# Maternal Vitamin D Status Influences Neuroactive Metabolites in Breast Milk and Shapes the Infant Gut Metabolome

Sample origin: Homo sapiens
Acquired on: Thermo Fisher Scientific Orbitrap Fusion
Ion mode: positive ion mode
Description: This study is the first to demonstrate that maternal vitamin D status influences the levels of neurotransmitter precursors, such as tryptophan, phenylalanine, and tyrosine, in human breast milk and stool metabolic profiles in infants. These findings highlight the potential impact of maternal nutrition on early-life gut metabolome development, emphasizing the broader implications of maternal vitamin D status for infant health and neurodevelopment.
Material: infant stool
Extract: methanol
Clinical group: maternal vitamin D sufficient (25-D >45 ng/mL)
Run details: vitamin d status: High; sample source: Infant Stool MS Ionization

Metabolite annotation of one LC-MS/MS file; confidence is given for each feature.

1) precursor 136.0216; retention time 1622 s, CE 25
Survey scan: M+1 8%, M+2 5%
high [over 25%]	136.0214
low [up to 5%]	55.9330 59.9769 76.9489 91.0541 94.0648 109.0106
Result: The ion is C7H6NS+. Likely class: Benzothiazoles.
Annotated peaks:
136.0214 precursor
109.0106 C6H5S+

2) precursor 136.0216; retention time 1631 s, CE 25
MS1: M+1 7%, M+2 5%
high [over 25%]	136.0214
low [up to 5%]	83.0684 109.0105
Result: The ion is C7H6NS+.
Annotated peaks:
136.0214 precursor
109.0105 C6H5S+

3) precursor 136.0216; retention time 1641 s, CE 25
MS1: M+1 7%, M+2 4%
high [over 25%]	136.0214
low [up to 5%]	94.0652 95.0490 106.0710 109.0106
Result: The ion is C7H6NS+.
Annotated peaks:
136.0214 precursor
109.0106 C6H5S+

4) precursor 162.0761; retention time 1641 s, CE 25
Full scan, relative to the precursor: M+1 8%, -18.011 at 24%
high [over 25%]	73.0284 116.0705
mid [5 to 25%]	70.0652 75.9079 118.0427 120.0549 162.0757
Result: The ion is C6H12NO4+.
Annotated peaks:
162.0757 precursor
116.0705 C5H10NO2+
73.0284 C3H5O2+
70.0652 C4H8N+

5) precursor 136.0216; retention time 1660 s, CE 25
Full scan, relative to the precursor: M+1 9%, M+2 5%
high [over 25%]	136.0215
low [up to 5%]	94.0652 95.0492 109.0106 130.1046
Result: The ion is C7H6NS+.
Annotated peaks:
136.0215 precursor
109.0106 C6H5S+

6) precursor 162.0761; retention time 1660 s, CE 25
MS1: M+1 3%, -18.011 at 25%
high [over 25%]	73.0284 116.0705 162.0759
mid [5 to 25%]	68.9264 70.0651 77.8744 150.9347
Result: The ion is C6H12NO4+.
Annotated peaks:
162.0759 precursor
116.0705 C5H10NO2+
73.0284 C3H5O2+
70.0651 C4H8N+

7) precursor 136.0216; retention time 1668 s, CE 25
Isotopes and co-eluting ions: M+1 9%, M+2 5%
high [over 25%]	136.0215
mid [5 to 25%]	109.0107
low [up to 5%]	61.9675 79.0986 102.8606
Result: The ion is C7H6NS+.
Annotated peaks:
136.0215 precursor
109.0107 C6H5S+

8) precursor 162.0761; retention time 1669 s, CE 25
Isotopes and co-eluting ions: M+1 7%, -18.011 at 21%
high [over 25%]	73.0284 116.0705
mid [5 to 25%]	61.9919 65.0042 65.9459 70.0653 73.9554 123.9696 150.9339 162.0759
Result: The ion is C6H12NO4+.
Annotated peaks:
162.0759 precursor
116.0705 C5H10NO2+
73.0284 C3H5O2+
70.0653 C4H8N+

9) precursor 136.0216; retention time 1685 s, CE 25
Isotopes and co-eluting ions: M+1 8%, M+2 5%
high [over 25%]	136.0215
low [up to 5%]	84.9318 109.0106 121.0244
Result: The ion is C7H6NS+.
Annotated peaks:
136.0215 precursor
109.0106 C6H5S+

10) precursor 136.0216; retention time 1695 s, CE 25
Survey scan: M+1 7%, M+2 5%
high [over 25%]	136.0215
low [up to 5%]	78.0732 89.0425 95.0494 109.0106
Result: The ion is C7H6NS+.
Annotated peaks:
136.0215 precursor
109.0106 C6H5S+

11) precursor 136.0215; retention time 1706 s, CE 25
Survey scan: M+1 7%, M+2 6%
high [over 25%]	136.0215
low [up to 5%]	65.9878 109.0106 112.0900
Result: The ion is C7H6NS+.
Annotated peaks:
136.0215 precursor
109.0106 C6H5S+

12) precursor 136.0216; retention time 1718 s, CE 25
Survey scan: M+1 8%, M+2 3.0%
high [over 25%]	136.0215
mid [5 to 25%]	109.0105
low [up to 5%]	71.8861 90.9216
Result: The ion is C7H6NS+.
Annotated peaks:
136.0215 precursor
109.0105 C6H5S+

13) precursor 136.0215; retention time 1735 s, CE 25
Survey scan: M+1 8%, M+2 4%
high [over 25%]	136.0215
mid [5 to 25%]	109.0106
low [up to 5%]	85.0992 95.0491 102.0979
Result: The ion is C7H6NS+.
Annotated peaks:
136.0215 precursor
109.0106 C6H5S+

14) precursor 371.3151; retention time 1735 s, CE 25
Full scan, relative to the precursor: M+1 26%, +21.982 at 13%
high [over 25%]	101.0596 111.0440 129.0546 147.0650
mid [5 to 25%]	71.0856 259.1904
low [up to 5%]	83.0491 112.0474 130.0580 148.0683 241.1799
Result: C22H42O4, seen as [M+H]+. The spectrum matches Di(2-ethylhexyl) adipate, CCCCC(CC)COC(=O)CCCCC(=O)OCC(CC)CCCC (MSI level 2). Belongs to Lipids and lipid-like molecules / Fatty Acyls.
Annotated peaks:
259.1904 C14H27O4+
241.1799 C14H25O3+
147.0650 C6H11O4+
129.0546 C6H9O3+
111.0440 C6H7O2+
101.0596 C5H9O2+
83.0491 C5H7O+
71.0856 C5H11+

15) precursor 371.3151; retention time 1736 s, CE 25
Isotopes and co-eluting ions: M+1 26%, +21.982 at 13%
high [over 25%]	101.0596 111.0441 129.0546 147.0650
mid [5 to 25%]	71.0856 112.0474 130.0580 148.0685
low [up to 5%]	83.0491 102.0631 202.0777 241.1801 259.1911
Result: [M+H]+, C22H42O4, CCCCC(CC)COC(=O)CCCCC(=O)OCC(CC)CCCC, Di(2-ethylhexyl) adipate [level 2]. Class: Fatty Acyls.
Annotated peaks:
259.1911 C14H27O4+
241.1801 C14H25O3+
147.0650 C6H11O4+
129.0546 C6H9O3+
111.0441 C6H7O2+
101.0596 C5H9O2+
83.0491 C5H7O+
71.0856 C5H11+

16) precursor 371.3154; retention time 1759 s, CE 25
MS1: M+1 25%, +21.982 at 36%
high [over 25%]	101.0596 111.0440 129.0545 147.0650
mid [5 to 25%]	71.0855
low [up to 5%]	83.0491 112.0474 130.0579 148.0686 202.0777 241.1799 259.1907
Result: [M+H]+, C22H42O4, CCCCC(CC)COC(=O)CCCCC(=O)OCC(CC)CCCC, Di(2-ethylhexyl) adipate [level 2]. Belongs to Fatty Acyls.
Annotated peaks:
259.1907 C14H27O4+
241.1799 C14H25O3+
147.0650 C6H11O4+
129.0545 C6H9O3+
111.0440 C6H7O2+
101.0596 C5H9O2+
83.0491 C5H7O+
71.0855 C5H11+

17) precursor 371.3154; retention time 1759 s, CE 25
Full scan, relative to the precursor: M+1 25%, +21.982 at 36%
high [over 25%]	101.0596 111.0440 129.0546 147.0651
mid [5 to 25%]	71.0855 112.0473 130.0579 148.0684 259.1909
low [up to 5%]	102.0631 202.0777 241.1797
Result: C22H42O4, [M+H]+: Di(2-ethylhexyl) adipate or an isomer (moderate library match). C(CCC(=O)OCC(CC)CCCC)CC(=O)OCC(CC)CCCC. Compound class: Fatty Acyls.
Annotated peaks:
259.1909 C14H27O4+
241.1797 C14H25O3+
147.0651 C6H11O4+
129.0546 C6H9O3+
111.0440 C6H7O2+
101.0596 C5H9O2+
71.0855 C5H11+

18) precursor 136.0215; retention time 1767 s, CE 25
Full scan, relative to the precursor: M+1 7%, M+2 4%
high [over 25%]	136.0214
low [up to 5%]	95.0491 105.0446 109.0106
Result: The ion is C7H6NS+.
Annotated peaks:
136.0214 precursor
109.0106 C6H5S+

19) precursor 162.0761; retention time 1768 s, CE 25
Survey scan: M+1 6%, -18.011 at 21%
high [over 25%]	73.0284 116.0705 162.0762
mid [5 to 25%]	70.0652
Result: The ion is C6H12NO4+.
Annotated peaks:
162.0762 precursor
116.0705 C5H10NO2+
73.0284 C3H5O2+
70.0652 C4H8N+

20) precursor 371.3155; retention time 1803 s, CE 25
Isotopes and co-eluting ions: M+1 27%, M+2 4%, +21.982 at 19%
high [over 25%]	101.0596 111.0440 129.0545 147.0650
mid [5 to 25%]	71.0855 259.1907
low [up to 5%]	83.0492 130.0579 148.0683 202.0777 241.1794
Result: Neutral formula C22H42O4 ([M+H]+); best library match Di(2-ethylhexyl) adipate, SMILES CCCCC(CC)COC(=O)CCCCC(=O)OCC(CC)CCCC. Class: Lipids and lipid-like molecules > Fatty Acyls.
Annotated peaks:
259.1907 C14H27O4+
241.1794 C14H25O3+
147.0650 C6H11O4+
129.0545 C6H9O3+
111.0440 C6H7O2+
101.0596 C5H9O2+
71.0855 C5H11+

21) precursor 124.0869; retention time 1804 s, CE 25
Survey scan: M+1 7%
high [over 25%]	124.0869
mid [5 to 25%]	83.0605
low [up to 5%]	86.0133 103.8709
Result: The ion is C6H10N3+.
Annotated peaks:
124.0869 precursor
83.0605 C4H7N2+

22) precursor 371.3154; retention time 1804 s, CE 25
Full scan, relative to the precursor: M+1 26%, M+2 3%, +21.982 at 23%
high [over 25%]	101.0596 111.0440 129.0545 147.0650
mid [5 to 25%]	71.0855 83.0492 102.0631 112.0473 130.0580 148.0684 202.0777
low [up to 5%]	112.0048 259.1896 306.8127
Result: Tentative: Di(2-ethylhexyl) adipate (C22H42O4, [M+H]+), CCCCC(CC)COC(=O)CCCCC(=O)OCC(CC)CCCC, or a close isomer. Class: Lipids and lipid-like molecules > Fatty Acyls.
Annotated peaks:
259.1896 C14H27O4+
147.0650 C6H11O4+
129.0545 C6H9O3+
111.0440 C6H7O2+
101.0596 C5H9O2+
83.0492 C5H7O+
71.0855 C5H11+

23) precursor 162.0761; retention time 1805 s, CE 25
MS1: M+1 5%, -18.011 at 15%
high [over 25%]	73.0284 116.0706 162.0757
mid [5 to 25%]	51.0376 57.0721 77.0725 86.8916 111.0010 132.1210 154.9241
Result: The ion is C6H12NO4+.
Annotated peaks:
162.0757 precursor
116.0706 C5H10NO2+
73.0284 C3H5O2+

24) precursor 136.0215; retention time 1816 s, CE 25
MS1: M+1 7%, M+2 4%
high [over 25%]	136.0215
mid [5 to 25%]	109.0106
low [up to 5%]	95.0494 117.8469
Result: The ion is C7H6NS+.
Annotated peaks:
136.0215 precursor
109.0106 C6H5S+

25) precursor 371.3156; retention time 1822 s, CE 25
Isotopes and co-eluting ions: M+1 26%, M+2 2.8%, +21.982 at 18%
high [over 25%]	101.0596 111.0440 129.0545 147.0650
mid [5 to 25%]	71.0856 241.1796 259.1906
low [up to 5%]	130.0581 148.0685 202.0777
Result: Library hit: Di(2-ethylhexyl) adipate; C22H42O4; [M+H]+; CCCCC(CC)COC(=O)CCCCC(=O)OCC(CC)CCCC. Compound class: Fatty Acyls.
Annotated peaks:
259.1906 C14H27O4+
241.1796 C14H25O3+
147.0650 C6H11O4+
129.0545 C6H9O3+
111.0440 C6H7O2+
101.0596 C5H9O2+
71.0856 C5H11+

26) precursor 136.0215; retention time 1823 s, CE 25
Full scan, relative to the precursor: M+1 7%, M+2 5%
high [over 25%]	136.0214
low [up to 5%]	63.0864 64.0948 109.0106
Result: The ion is C7H6NS+.
Annotated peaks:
136.0214 precursor
109.0106 C6H5S+

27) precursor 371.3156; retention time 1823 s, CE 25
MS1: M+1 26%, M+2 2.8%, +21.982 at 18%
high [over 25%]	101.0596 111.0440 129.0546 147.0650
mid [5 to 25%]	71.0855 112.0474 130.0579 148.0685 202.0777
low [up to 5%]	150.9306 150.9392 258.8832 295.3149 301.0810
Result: Level 3: C22H42O4 | [M+H]+ | Di(2-ethylhexyl) adipate or isomer | CCCCC(CC)COC(=O)CCCCC(=O)OCC(CC)CCCC. Belongs to Lipids and lipid-like molecules / Fatty Acyls.
Annotated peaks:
147.0650 C6H11O4+
129.0546 C6H9O3+
111.0440 C6H7O2+
101.0596 C5H9O2+
71.0855 C5H11+

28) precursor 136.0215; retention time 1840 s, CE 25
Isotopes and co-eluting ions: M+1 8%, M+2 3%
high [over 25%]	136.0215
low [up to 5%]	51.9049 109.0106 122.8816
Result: The ion is C7H6NS+.
Annotated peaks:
136.0215 precursor
109.0106 C6H5S+

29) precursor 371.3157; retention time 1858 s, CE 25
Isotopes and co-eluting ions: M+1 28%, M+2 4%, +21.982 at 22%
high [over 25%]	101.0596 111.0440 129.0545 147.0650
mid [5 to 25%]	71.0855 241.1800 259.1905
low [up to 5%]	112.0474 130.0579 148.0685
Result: C22H42O4, seen as [M+H]+. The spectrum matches Di(2-ethylhexyl) adipate, CCC(CCCC)COC(=O)CCCCC(=O)OCC(CC)CCCC (MSI level 2). Belongs to Lipids and lipid-like molecules / Fatty Acyls.
Annotated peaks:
259.1905 C14H27O4+
241.1800 C14H25O3+
147.0650 C6H11O4+
129.0545 C6H9O3+
111.0440 C6H7O2+
101.0596 C5H9O2+
71.0855 C5H11+

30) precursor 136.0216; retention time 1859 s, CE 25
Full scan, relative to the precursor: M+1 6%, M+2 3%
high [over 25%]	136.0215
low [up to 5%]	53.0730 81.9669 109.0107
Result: The ion is C7H6NS+.
Annotated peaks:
136.0215 precursor
109.0107 C6H5S+

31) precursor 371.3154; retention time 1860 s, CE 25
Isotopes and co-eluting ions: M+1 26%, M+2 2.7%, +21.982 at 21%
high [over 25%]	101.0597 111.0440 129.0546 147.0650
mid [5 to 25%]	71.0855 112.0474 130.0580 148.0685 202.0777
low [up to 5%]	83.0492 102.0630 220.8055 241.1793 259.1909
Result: Formula C22H42O4, ion [M+H]+. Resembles Di(2-ethylhexyl) adipate (CCC(CCCC)COC(=O)CCCCC(=O)OCC(CC)CCCC) but not peak for peak; possibly an isomer. Compound class: Fatty Acyls.
Annotated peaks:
259.1909 C14H27O4+
241.1793 C14H25O3+
147.0650 C6H11O4+
129.0546 C6H9O3+
111.0440 C6H7O2+
101.0597 C5H9O2+
71.0855 C5H11+

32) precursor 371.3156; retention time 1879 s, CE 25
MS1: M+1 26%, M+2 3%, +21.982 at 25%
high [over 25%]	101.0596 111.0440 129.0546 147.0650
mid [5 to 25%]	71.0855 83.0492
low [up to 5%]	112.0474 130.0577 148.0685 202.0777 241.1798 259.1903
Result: Level 2: Di(2-ethylhexyl) adipate | C22H42O4 | [M+H]+ | CCCCC(CC)COC(=O)CCCCC(=O)OCC(CC)CCCC. Belongs to Fatty Acyls.
Annotated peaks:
259.1903 C14H27O4+
241.1798 C14H25O3+
147.0650 C6H11O4+
129.0546 C6H9O3+
111.0440 C6H7O2+
101.0596 C5H9O2+
83.0492 C5H7O+
71.0855 C5H11+

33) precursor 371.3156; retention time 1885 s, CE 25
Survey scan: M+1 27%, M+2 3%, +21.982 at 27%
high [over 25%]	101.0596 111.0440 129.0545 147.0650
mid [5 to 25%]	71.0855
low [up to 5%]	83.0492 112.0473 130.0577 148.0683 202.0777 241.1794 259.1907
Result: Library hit: Di(2-ethylhexyl) adipate; C22H42O4; [M+H]+; CCCCC(CC)COC(=O)CCCCC(=O)OCC(CC)CCCC. Class: Lipids and lipid-like molecules / Fatty Acyls.
Annotated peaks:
259.1907 C14H27O4+
241.1794 C14H25O3+
147.0650 C6H11O4+
129.0545 C6H9O3+
111.0440 C6H7O2+
101.0596 C5H9O2+
71.0855 C5H11+
